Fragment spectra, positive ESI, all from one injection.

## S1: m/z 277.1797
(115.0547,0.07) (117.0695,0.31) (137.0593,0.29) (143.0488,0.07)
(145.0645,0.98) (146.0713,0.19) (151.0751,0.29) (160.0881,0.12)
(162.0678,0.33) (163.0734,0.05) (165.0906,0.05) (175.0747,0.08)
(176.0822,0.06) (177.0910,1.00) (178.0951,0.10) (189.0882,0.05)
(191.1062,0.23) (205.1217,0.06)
Composition C17H25O3+; not identified further. Class: Phenols. (p = 1.00). It comes off at 5.9 min.
Peak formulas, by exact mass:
- 205.1217 = C13H17O2+ loss of C4H8O
- 191.1062 = C12H15O2+ loss of C5H10O
- 177.0910 = C11H13O2+ loss of C6H12O
- 175.0747 = C11H11O2+ loss of C6H14O
- 165.0906 = C10H13O2+ loss of C7H12O
- 162.0678 = C10H10O2+•
- 160.0881 = C11H12O+•
- 151.0751 = C9H11O2+ loss of C8H14O
- 145.0645 = C10H9O+ loss of C7H16O2
- 143.0488 = C10H7O+ loss of C7H18O2
- 117.0695 = C9H9+ loss of C8H16O3
- 115.0547 = C9H7+ loss of C8H18O3

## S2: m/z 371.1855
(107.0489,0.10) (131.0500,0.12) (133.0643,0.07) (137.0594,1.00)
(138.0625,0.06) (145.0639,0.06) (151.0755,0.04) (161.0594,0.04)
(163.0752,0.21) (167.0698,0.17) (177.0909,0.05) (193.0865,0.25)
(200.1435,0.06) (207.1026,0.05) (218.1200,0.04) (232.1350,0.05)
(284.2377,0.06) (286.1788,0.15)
Composition C22H27O5+; not identified further. (p = 1.00). It comes off at 5.9 min.
Peak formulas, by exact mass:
- 193.0865 = C11H13O3+ loss of C11H14O2
- 177.0909 = C11H13O2+ loss of C11H14O3
- 167.0698 = C9H11O3+
- 163.0752 = C10H11O2+
- 161.0594 = C10H9O2+
- 151.0755 = C9H11O2+
- 145.0639 = C10H9O+
- 133.0643 = C9H9O+
- 131.0500 = C9H7O+
- 107.0489 = C7H7O+

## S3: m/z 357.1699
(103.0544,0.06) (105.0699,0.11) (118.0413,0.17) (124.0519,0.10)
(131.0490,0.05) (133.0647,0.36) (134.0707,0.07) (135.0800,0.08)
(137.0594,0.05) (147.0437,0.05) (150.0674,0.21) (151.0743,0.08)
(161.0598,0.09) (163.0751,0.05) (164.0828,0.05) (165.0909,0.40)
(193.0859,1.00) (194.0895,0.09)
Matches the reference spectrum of 4-[2-(2,6-dimethoxy-4-prop-2-enylphenoxy)-1-hydroxypropyl]-2-methoxyphenol. Formula C21H26O6, ion [M+H-H2O]+, structure C=CCc1cc(OC)c(OC(C)C(O)c2ccc(O)c(OC)c2)c(OC)c1. Stereochemistry is not determined. (Lignans, neolignans and related compounds). It comes off at 6.2 min.
Peak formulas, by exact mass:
- 193.0859 = C11H13O3+ (*Oc1c(OC)cc(CC=C)cc1OC)
- 165.0909 = C10H13O2+ loss of C11H12O3
- 163.0751 = C10H11O2+ loss of C11H14O3
- 161.0598 = C10H9O2+ loss of C11H16O3
- 151.0743 = C9H11O2+
- 150.0674 = C9H10O2+•
- 147.0437 = C9H7O2+
- 135.0800 = C9H11O+
- 133.0647 = C9H9O+
- 131.0490 = C9H7O+
- 118.0413 = C8H6O+•
- 105.0699 = C8H9+
- 103.0544 = C8H7+

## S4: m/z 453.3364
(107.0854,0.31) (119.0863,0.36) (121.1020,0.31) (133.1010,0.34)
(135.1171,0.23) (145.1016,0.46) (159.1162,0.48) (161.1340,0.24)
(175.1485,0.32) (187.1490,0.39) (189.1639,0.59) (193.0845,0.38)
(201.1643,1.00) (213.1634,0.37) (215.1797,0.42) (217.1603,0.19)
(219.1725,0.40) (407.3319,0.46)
Composition C30H45O3+; not identified further. Class: Prenol lipids. (p = 1.00). It comes off at 6.1 min.
Peak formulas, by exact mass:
- 407.3319 = C29H43O+ loss of CH2O2
- 215.1797 = C16H23+
- 213.1634 = C16H21+
- 201.1643 = C15H21+
- 189.1639 = C14H21+
- 175.1485 = C13H19+
- 159.1162 = C12H15+
- 145.1016 = C11H13+
- 135.1171 = C10H15+
- 133.1010 = C10H13+
- 121.1020 = C9H13+
- 119.0863 = C9H11+
- 107.0854 = C8H11+

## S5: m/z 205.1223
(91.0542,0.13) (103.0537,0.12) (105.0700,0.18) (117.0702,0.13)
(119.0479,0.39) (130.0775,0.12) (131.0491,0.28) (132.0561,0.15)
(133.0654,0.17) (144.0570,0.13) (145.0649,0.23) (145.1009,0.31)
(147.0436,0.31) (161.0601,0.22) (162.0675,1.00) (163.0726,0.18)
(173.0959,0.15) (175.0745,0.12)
Composition C13H17O2+; not identified further. (p = 0.92). It comes off at 6.4 min.
Peak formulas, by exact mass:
- 175.0745 = C11H11O2+ loss of C2H6
- 173.0959 = C12H13O+ loss of CH4O
- 162.0675 = C10H10O2+•
- 161.0601 = C10H9O2+ loss of C3H8
- 147.0436 = C9H7O2+ loss of C4H10
- 145.1009 = C11H13+ loss of C2H4O2
- 145.0649 = C10H9O+ loss of C3H8O
- 144.0570 = C10H8O+•
- 133.0654 = C9H9O+ loss of C4H8O
- 132.0561 = C9H8O+•
- 131.0491 = C9H7O+ loss of C4H10O
- 130.0775 = C10H10+•
- 117.0702 = C9H9+ loss of C4H8O2
- 105.0700 = C8H9+ loss of C5H8O2
- 103.0537 = C8H7+ loss of C5H10O2
- 91.0542 = C7H7+ loss of C6H10O2

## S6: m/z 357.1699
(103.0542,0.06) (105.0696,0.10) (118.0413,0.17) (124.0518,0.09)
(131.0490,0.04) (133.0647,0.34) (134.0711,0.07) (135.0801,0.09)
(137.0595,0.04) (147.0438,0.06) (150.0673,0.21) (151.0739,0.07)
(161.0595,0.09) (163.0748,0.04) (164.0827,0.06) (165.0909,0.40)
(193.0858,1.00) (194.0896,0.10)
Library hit: 4-[2-(2,6-dimethoxy-4-prop-2-enylphenoxy)-1-hydroxypropyl]-2-methoxyphenol; C21H26O6; [M+H-H2O]+; c1(O)ccc(C(O)C(C)Oc2c(OC)cc(CC=C)cc2OC)cc1OC. Compound class: Lignans, neolignans and related compounds. It comes off at 6.2 min.
Peak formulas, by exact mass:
- 193.0858 = C11H13O3+ (*Oc1c(OC)cc(CC=C)cc1OC)
- 165.0909 = C10H13O2+ loss of C11H12O3
- 163.0748 = C10H11O2+ loss of C11H14O3
- 161.0595 = C10H9O2+ loss of C11H16O3
- 150.0673 = C9H10O2+•
- 147.0438 = C9H7O2+
- 135.0801 = C9H11O+
- 133.0647 = C9H9O+
- 131.0490 = C9H7O+
- 118.0413 = C8H6O+•
- 105.0696 = C8H9+
- 103.0542 = C8H7+

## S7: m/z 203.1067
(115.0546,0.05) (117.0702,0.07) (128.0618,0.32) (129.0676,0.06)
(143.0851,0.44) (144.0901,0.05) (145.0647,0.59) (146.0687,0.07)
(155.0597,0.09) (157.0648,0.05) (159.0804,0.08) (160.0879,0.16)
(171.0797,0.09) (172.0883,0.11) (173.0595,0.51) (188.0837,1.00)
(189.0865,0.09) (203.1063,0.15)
Composition C13H15O2+; not identified further. Class: Naphthalenes. (p = 1.00). It comes off at 5.8 min.
Peak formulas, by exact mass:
- 203.1063 = C13H15O2+ (precursor)
- 188.0837 = C12H12O2+•
- 173.0595 = C11H9O2+ loss of C2H6
- 172.0883 = C12H12O+•
- 171.0797 = C12H11O+ loss of CH4O
- 160.0879 = C11H12O+•
- 159.0804 = C11H11O+ loss of C2H4O
- 157.0648 = C11H9O+ loss of C2H6O
- 145.0647 = C10H9O+ loss of C3H6O
- 143.0851 = C11H11+ loss of C2H4O2
- 128.0618 = C10H8+•
- 117.0702 = C9H9+ loss of C4H6O2
- 115.0546 = C9H7+ loss of C4H8O2

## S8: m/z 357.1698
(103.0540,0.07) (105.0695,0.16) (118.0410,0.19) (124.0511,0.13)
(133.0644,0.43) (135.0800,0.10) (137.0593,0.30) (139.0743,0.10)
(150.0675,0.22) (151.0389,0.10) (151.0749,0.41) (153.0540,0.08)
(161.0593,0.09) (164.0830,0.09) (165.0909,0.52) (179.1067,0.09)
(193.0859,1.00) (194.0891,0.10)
Composition C21H25O5+; not identified further. (p = 1.00). It comes off at 6.3 min.
Peak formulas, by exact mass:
- 193.0859 = C11H13O3+ loss of C10H12O2
- 179.1067 = C11H15O2+ loss of C10H10O3
- 165.0909 = C10H13O2+ loss of C11H12O3
- 161.0593 = C10H9O2+ loss of C11H16O3
- 153.0540 = C8H9O3+
- 151.0749 = C9H11O2+
- 151.0389 = C8H7O3+
- 150.0675 = C9H10O2+•
- 139.0743 = C8H11O2+
- 135.0800 = C9H11O+
- 133.0644 = C9H9O+
- 124.0511 = C7H8O2+•
- 118.0410 = C8H6O+•
- 105.0695 = C8H9+
- 103.0540 = C8H7+

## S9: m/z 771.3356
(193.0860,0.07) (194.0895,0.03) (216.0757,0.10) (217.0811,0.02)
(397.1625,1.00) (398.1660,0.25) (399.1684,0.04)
Composition C42H52NaO12+; not identified further. (p = 0.94). It comes off at 6.2 min.
Peak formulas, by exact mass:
- 397.1625 = C21H26NaO6+
- 216.0757 = C11H13NaO3+•
- 193.0860 = C11H13O3+

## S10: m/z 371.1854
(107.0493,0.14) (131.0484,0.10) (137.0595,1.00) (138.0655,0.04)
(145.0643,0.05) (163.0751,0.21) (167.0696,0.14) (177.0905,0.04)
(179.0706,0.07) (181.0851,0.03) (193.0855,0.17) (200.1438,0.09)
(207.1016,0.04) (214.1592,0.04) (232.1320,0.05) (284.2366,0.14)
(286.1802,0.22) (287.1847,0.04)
Composition C22H27O5+; not identified further. (p = 1.00). It comes off at 5.9 min.
Peak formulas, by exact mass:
- 193.0855 = C11H13O3+ loss of C11H14O2
- 179.0706 = C10H11O3+ loss of C12H16O2
- 177.0905 = C11H13O2+ loss of C11H14O3
- 167.0696 = C9H11O3+
- 163.0751 = C10H11O2+
- 145.0643 = C10H9O+
- 131.0484 = C9H7O+
- 107.0493 = C7H7O+

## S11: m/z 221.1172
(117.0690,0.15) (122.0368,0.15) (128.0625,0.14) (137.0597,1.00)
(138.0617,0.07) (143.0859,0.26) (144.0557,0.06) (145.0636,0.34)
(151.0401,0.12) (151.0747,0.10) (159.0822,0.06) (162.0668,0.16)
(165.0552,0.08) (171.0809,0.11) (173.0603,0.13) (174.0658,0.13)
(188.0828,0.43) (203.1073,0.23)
Likely formula C13H16O3 ([M+H]+, ion C13H17O3+). (p = 0.94). It comes off at 5.8 min.
Peak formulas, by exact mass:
- 203.1073 = C13H15O2+ loss of H2O
- 188.0828 = C12H12O2+•
- 173.0603 = C11H9O2+ loss of C2H8O
- 171.0809 = C12H11O+ loss of CH6O2
- 165.0552 = C9H9O3+ loss of C4H8
- 162.0668 = C10H10O2+•
- 151.0747 = C9H11O2+ loss of C4H6O
- 143.0859 = C11H11+ loss of C2H6O3
- 128.0625 = C10H8+•
- 122.0368 = C7H6O2+•
- 117.0690 = C9H9+ loss of C4H8O3
Candidates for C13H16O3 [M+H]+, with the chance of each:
- COc1cc2c(cc1O)C(=O)C(C)C(C)C2 11%
- COc1cc2c(cc1O)CC(C)C(C)C2=O 4%
- other 85%

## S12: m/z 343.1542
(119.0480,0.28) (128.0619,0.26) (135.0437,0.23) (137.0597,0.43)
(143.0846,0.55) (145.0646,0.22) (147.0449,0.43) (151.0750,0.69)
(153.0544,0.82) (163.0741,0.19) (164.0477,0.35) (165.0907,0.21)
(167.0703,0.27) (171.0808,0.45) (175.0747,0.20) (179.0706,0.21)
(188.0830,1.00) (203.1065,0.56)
Composition C20H23O5+; not identified further. Class: 2-arylbenzofuran flavonoids. (p = 1.00). It comes off at 6.3 min.
Peak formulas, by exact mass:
- 203.1065 = C13H15O2+ loss of C7H8O3
- 188.0830 = C12H12O2+•
- 179.0706 = C10H11O3+ loss of C10H12O2
- 175.0747 = C11H11O2+ loss of C9H12O3
- 171.0808 = C12H11O+ loss of C8H12O4
- 167.0703 = C9H11O3+ loss of C11H12O2
- 165.0907 = C10H13O2+ loss of C10H10O3
- 153.0544 = C8H9O3+ loss of C12H14O2
- 151.0750 = C9H11O2+ loss of C11H12O3
- 147.0449 = C9H7O2+ loss of C11H16O3
- 145.0646 = C10H9O+ loss of C10H14O4
- 143.0846 = C11H11+
- 135.0437 = C8H7O2+
- 128.0619 = C10H8+•

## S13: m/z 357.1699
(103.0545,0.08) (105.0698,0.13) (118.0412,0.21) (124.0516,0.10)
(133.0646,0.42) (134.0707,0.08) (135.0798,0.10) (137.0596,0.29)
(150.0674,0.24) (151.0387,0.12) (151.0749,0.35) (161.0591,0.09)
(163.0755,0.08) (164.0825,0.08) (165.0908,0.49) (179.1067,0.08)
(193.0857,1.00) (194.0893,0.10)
Composition C21H25O5+; not identified further. (p = 1.00). It comes off at 6.2 min.
Peak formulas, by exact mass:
- 193.0857 = C11H13O3+ loss of C10H12O2
- 179.1067 = C11H15O2+ loss of C10H10O3
- 165.0908 = C10H13O2+ loss of C11H12O3
- 163.0755 = C10H11O2+ loss of C11H14O3
- 161.0591 = C10H9O2+ loss of C11H16O3
- 151.0749 = C9H11O2+
- 151.0387 = C8H7O3+
- 150.0674 = C9H10O2+•
- 135.0798 = C9H11O+
- 133.0646 = C9H9O+
- 124.0516 = C7H8O2+•
- 118.0412 = C8H6O+•
- 105.0698 = C8H9+
- 103.0545 = C8H7+

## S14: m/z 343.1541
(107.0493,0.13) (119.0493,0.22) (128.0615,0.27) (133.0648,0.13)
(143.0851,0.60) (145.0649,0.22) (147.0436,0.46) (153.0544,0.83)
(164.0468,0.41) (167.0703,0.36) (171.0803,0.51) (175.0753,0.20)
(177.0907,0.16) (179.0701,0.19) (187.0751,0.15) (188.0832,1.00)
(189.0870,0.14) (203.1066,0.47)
Composition C20H23O5+; not identified further. Class: 2-arylbenzofuran flavonoids. (p = 1.00). It comes off at 6.3 min.
Peak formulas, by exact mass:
- 203.1066 = C13H15O2+ loss of C7H8O3
- 188.0832 = C12H12O2+•
- 187.0751 = C12H11O2+ loss of C8H12O3
- 179.0701 = C10H11O3+ loss of C10H12O2
- 177.0907 = C11H13O2+ loss of C9H10O3
- 175.0753 = C11H11O2+ loss of C9H12O3
- 171.0803 = C12H11O+ loss of C8H12O4
- 167.0703 = C9H11O3+ loss of C11H12O2
- 164.0468 = C9H8O3+•
- 153.0544 = C8H9O3+ loss of C12H14O2
- 147.0436 = C9H7O2+ loss of C11H16O3
- 145.0649 = C10H9O+ loss of C10H14O4
- 143.0851 = C11H11+
- 133.0648 = C9H9O+
- 128.0615 = C10H8+•
- 119.0493 = C8H7O+
- 107.0493 = C7H7O+

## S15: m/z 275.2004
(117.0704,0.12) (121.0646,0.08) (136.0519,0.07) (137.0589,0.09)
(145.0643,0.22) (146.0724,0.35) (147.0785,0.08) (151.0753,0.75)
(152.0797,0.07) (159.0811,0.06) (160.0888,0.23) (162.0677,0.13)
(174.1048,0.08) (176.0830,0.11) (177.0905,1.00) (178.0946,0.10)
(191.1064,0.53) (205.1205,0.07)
Composition C18H27O2+; not identified further. (p = 0.99). It comes off at 6.1 min.
Peak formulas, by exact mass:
- 191.1064 = C12H15O2+ loss of C6H12
- 177.0905 = C11H13O2+ loss of C7H14
- 176.0830 = C11H12O2+•
- 162.0677 = C10H10O2+•
- 160.0888 = C11H12O+•
- 159.0811 = C11H11O+ loss of C7H16O
- 151.0753 = C9H11O2+ loss of C9H16
- 146.0724 = C10H10O+•
- 145.0643 = C10H9O+ loss of C8H18O
- 121.0646 = C8H9O+ loss of C10H18O
- 117.0704 = C9H9+ loss of C9H18O2
Candidates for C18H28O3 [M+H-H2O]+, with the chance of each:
- CCCCCCCC(O)C=Cc1ccc(OC)c(OC)c1 (in silico) 10%
- other 90%

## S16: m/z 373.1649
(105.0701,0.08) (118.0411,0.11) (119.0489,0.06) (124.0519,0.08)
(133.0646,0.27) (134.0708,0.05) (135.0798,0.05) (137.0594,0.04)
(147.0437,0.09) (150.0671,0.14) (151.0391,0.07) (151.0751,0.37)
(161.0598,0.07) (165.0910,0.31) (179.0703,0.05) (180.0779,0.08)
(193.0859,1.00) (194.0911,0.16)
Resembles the [M+H-H2O]+ spectrum of 2-(4-Allyl-2,6-dimethoxyphenoxy)-1-(3,4,5-trimethoxyphenyl)-1-propanol (C=CCc1cc(OC)c(OC(C)C(O)c2cc(OC)c(OC)c(OC)c2)c(OC)c1, m/z 401.1959); the precursor differs by -C2H4. That gives C21H25O6+. Treat the relationship as a lead only. It comes off at 6.2 min.
Peak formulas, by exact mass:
- 193.0859 = C11H13O3+ loss of C10H12O3
- 179.0703 = C10H11O3+ loss of C11H14O3
- 165.0910 = C10H13O2+
- 161.0598 = C10H9O2+
- 151.0751 = C9H11O2+
- 150.0671 = C9H10O2+•
- 135.0798 = C9H11O+
- 133.0646 = C9H9O+
- 119.0489 = C8H7O+
- 118.0411 = C8H6O+•
- 105.0701 = C8H9+

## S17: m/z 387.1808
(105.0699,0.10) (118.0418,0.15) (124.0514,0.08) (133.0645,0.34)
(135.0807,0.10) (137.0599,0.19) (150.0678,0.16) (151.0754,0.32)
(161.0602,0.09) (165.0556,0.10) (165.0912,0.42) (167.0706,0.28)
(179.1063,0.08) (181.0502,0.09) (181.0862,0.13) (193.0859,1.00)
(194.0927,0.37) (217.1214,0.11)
Composition C22H27O6+; not identified further. (p = 1.00). It comes off at 6.1 min.
Peak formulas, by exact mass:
- 217.1214 = C14H17O2+ loss of C8H10O4
- 194.0927 = C11H14O3+•
- 193.0859 = C11H13O3+ loss of C11H14O3
- 181.0862 = C10H13O3+
- 181.0502 = C9H9O4+
- 179.1063 = C11H15O2+
- 167.0706 = C9H11O3+
- 165.0912 = C10H13O2+
- 161.0602 = C10H9O2+
- 151.0754 = C9H11O2+
- 150.0678 = C9H10O2+•
- 135.0807 = C9H11O+
- 133.0645 = C9H9O+
- 118.0418 = C8H6O+•
- 105.0699 = C8H9+

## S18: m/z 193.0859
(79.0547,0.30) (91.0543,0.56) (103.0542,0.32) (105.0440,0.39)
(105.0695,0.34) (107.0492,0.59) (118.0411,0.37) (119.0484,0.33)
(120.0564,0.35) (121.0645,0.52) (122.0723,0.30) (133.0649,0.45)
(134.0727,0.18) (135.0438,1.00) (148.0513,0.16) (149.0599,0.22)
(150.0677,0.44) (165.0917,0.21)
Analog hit: Citropten | COc1cc(OC)c2ccc(=O)oc2c1 | [M+H]+ | delta -13.9793 | +H2 -O. Formula C11H12O3, [M+H]+. The link is tentative. Co-elutes with S17, which gives this ion as a fragment: possibly formed in the source. It comes off at 6.1 min.
Peak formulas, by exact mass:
- 150.0677 = C9H10O2+•
- 149.0599 = C9H9O2+ loss of C2H4O
- 148.0513 = C9H8O2+•
- 135.0438 = C8H7O2+ loss of C3H6O
- 134.0727 = C9H10O+•
- 133.0649 = C9H9O+ loss of C2H4O2
- 122.0723 = C8H10O+•
- 121.0645 = C8H9O+ loss of C3H4O2
- 120.0564 = C8H8O+•
- 119.0484 = C8H7O+ loss of C3H6O2
- 118.0411 = C8H6O+•
- 107.0492 = C7H7O+ loss of C4H6O2
- 105.0695 = C8H9+ loss of C3H4O3
- 103.0542 = C8H7+ loss of C3H6O3
- 91.0543 = C7H7+ loss of C4H6O3
- 79.0547 = C6H7+ loss of C5H6O3

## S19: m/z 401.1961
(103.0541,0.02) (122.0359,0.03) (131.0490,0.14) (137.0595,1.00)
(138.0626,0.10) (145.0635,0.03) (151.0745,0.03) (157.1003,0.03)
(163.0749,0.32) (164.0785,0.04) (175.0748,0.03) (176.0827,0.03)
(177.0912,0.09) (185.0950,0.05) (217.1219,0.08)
Composition C23H29O6+; not identified further. Class: Diarylheptanoids. (p = 1.00). It comes off at 6.0 min.
Peak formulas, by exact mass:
- 217.1219 = C14H17O2+ loss of C9H12O4
- 185.0950 = C13H13O+
- 177.0912 = C11H13O2+
- 163.0749 = C10H11O2+
- 131.0490 = C9H7O+
Candidates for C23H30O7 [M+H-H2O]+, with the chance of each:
- COc1cc(CCC(O)CC(CCc2ccc(O)c(OC)c2)OC(C)=O)ccc1O 15%
- other 85%

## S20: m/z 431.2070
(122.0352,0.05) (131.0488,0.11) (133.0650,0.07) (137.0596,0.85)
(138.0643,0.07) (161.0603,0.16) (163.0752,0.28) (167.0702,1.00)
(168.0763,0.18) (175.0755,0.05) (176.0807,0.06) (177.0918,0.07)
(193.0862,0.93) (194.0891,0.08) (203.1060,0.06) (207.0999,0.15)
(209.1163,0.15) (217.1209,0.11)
Composition C24H31O7+; not identified further. Class: Diarylheptanoids. (p = 1.00). It comes off at 5.9 min.
Peak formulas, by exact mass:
- 209.1163 = C12H17O3+
- 203.1060 = C13H15O2+
- 193.0862 = C11H13O3+
- 177.0918 = C11H13O2+
- 175.0755 = C11H11O2+
- 167.0702 = C9H11O3+
- 163.0752 = C10H11O2+
- 161.0603 = C10H9O2+
- 133.0650 = C9H9O+
- 131.0488 = C9H7O+

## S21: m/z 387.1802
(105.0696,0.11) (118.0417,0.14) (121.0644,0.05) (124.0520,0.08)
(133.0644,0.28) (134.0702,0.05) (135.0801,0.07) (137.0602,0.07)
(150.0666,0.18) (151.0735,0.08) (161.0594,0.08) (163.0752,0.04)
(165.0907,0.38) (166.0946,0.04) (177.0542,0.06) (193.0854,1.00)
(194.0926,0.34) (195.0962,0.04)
Composition C22H27O6+; not identified further. (p = 1.00). It comes off at 6.1 min.
Peak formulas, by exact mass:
- 194.0926 = C11H14O3+•
- 193.0854 = C11H13O3+ loss of C11H14O3
- 177.0542 = C10H9O3+
- 165.0907 = C10H13O2+
- 163.0752 = C10H11O2+
- 161.0594 = C10H9O2+
- 150.0666 = C9H10O2+•
- 135.0801 = C9H11O+
- 133.0644 = C9H9O+
- 121.0644 = C8H9O+
- 118.0417 = C8H6O+•
- 105.0696 = C8H9+

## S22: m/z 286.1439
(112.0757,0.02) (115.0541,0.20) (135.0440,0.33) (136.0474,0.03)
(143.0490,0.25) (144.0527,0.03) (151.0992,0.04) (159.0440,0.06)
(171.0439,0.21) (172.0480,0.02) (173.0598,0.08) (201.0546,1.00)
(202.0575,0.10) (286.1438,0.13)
Putatively Piperine (C17H19NO3, [M+H]+): O=C(C=CC=Cc1ccc2c(c1)OCO2)N1CCCCC1. Class: Alkaloids and derivatives. It comes off at 6.0 min.
Peak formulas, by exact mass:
- 286.1438 = C17H20NO3+ (precursor)
- 201.0546 = C12H9O3+ (*C(=O)C=CC=Cc1ccc2c(c1)OCO2)
- 173.0598 = C11H9O2+ (*C=CC=Cc1ccc2c(c1)OCO2)
- 171.0439 = C11H7O2+ loss of C6H13NO
- 159.0440 = C10H7O2+ loss of C7H13NO
- 143.0490 = C10H7O+ loss of C7H13NO2
- 135.0440 = C8H7O2+ loss of C9H13NO
- 115.0541 = C9H7+ loss of C8H13NO3
- 112.0757 = C6H10NO+ (*C(=O)N1CCCCC1)

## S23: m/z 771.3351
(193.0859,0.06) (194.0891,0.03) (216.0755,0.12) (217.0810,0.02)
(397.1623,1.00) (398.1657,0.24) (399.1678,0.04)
Composition C42H52NaO12+; not identified further. (p = 0.94). It comes off at 6.2 min.
Peak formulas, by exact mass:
- 397.1623 = C21H26NaO6+
- 216.0755 = C11H13NaO3+•
- 193.0859 = C11H13O3+

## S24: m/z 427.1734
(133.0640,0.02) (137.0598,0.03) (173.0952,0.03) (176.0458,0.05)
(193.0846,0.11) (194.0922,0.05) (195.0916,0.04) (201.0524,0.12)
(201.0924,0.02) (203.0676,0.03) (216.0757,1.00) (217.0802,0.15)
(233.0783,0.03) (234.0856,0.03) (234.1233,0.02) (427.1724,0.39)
Likely formula C22H28O7 ([M+Na]+, ion C22H28NaO7+). (p = 0.97). It comes off at 6.1 min.
Peak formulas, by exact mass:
- 427.1724 = C22H28NaO7+ (precursor)
- 216.0757 = C11H13NaO3+•
- 201.0524 = C10H10NaO3+

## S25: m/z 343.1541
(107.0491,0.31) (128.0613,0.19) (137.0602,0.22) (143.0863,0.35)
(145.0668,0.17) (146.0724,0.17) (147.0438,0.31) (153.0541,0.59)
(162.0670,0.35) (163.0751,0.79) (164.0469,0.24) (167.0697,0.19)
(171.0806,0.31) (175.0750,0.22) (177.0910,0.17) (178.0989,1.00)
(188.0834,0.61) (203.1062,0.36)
Composition C20H23O5+; not identified further. Class: 2-arylbenzofuran flavonoids. (p = 1.00). It comes off at 6.4 min.
Peak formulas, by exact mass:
- 203.1062 = C13H15O2+ loss of C7H8O3
- 188.0834 = C12H12O2+•
- 178.0989 = C11H14O2+•
- 177.0910 = C11H13O2+ loss of C9H10O3
- 175.0750 = C11H11O2+ loss of C9H12O3
- 171.0806 = C12H11O+ loss of C8H12O4
- 167.0697 = C9H11O3+ loss of C11H12O2
- 164.0469 = C9H8O3+•
- 163.0751 = C10H11O2+ loss of C10H12O3
- 162.0670 = C10H10O2+•
- 153.0541 = C8H9O3+ loss of C12H14O2
- 147.0438 = C9H7O2+ loss of C11H16O3
- 146.0724 = C10H10O+•
- 143.0863 = C11H11+
- 128.0613 = C10H8+•
- 107.0491 = C7H7O+

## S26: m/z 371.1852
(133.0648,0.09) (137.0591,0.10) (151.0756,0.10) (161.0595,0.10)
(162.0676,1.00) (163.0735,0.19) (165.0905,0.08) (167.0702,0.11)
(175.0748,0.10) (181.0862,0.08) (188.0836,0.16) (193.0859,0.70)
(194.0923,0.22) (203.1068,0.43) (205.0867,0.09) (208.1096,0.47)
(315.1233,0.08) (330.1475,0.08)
Likely formula C22H26O5 ([M+H]+, ion C22H27O5+). (p = 0.92). It comes off at 6.4 min.
Peak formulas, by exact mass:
- 315.1233 = C18H19O5+ loss of C4H8
- 208.1096 = C12H16O3+•
- 205.0867 = C12H13O3+ loss of C10H14O2
- 203.1068 = C13H15O2+ loss of C9H12O3
- 193.0859 = C11H13O3+ loss of C11H14O2
- 188.0836 = C12H12O2+•
- 181.0862 = C10H13O3+ loss of C12H14O2
- 175.0748 = C11H11O2+ loss of C11H16O3
- 167.0702 = C9H11O3+
- 165.0905 = C10H13O2+
- 162.0676 = C10H10O2+•
- 161.0595 = C10H9O2+
- 151.0756 = C9H11O2+
- 133.0648 = C9H9O+
Candidates, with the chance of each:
- C=CCc1ccc(OC(C)C(O)c2cc(OC)c(OC)c(OC)c2)c(OC)c1 as [M+H-H2O]+ 7%
- C=CCc1cc(OC)c2c(c1)C(C)C(c1cc(OC)c(OC)c(OC)c1)O2 as [M+H]+ (in silico) 6%
- C=CCc1cc2c(cc1OC)OC(c1cc(OC)c(OC)c(OC)c1)C2C as [M+H]+ (in silico) 5%
- other 82%

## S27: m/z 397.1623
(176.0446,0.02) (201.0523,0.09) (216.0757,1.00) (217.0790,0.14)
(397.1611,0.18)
[M+Na]+ of 4-[2-(2,6-dimethoxy-4-prop-2-enylphenoxy)-1-hydroxypropyl]-2-methoxyphenol (C21H26O6); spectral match. C=CCc1cc(OC)c(OC(C)C(O)c2ccc(O)c(OC)c2)c(OC)c1 Regioisomers cannot be ruled out by MS2. Class: Lignans, neolignans and related compounds. It comes off at 6.3 min.
Peak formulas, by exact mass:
- 397.1611 = C21H26NaO6+ (precursor)
- 216.0757 = C11H13NaO3+•
- 201.0523 = C10H10NaO3+ loss of C11H16O3

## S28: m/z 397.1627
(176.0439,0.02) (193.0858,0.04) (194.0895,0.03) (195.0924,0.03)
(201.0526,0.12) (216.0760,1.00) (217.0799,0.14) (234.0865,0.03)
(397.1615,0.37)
[M+Na]+, C21H26O6, C=CCc1cc(OC)c(OC(C)C(O)c2ccc(O)c(OC)c2)c(OC)c1, 4-[2-(2,6-dimethoxy-4-prop-2-enylphenoxy)-1-hydroxypropyl]-2-methoxyphenol [level 2]. (Lignans, neolignans and related compounds) Co-elutes with S23, which gives this ion as a fragment: possibly formed in the source. It comes off at 6.2 min.
Peak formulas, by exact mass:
- 397.1615 = C21H26NaO6+ (precursor)
- 216.0760 = C11H13NaO3+•
- 201.0526 = C10H10NaO3+ loss of C11H16O3

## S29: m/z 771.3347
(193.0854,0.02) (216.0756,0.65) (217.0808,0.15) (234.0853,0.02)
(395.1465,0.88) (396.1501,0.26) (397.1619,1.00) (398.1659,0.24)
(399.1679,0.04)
Composition C42H52NaO12+; not identified further. (p = 0.94). It comes off at 6.2 min.
Peak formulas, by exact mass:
- 397.1619 = C21H26NaO6+
- 395.1465 = C21H24NaO6+
- 216.0756 = C11H13NaO3+•

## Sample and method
Source given for the study: food metagenome
MS platform: maXis
Method: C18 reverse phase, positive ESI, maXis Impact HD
Material: food
Extract: ethanol-water
Data set: GFOP - Food - Plate1-26;28
